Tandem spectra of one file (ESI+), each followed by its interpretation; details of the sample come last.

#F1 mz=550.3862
high at m/z 184.073.
mid at m/z 104.107 [C5H14NO+] 550.382 [C28H57NO7P+ precursor].
low at m/z 98.983 105.107 255.231 [C16H31O2+] 264.258 367.315 449.221 548.479.
Best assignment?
Level 3: LPC 20:1 | C28H56NO7P | [M+H]+. Double-bond position and branching are not determined. tR 415 s.

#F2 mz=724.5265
high at m/z 184.072 361.274 [C23H37O3+].
mid at m/z 185.075 279.267 [C19H35O+] 362.274 364.261.
low at m/z 129.055 [C6H9O3+] 337.271 583.510 [C39H67O3+ (loss of C2H8NO4P)] 585.526 [C39H69O3+ (loss of C2H6NO4P)].
What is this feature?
Ion formula C41H75NO7P+; adduct and structure open. Likely class: Glycerophospholipids. tR 424 s.

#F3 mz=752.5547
high at m/z 184.072 361.273 [C23H37O3+].
mid at m/z 203.178 [C15H23+] 362.273 363.288 [C23H39O3+] 389.302 391.279.
low at m/z 131.088 387.287 [C25H39O3+] 390.277.
What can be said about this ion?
Ion formula C43H79NO7P+; adduct and structure open. tR 427 s.

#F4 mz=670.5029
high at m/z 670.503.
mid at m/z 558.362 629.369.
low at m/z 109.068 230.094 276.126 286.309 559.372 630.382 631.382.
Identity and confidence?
Unassigned. tR 617 s.

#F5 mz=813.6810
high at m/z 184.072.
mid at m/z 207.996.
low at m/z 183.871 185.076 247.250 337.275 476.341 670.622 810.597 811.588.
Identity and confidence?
Lipid: SM 42:2;O2 (C47H93N2O6P, [M+H]+). tR 636 s.

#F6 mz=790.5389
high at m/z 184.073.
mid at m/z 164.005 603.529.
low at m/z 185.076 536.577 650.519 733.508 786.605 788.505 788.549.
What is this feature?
Ion formula probably C45H77NO8P+. tR 777 s.

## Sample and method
Source given for the study: Pseudomonas aeruginosa group
Mass spectrometer: maXis
Run details: material: sputum (uncultured); health: cystic fibrosis
Dataset: WinCF pH Experiments
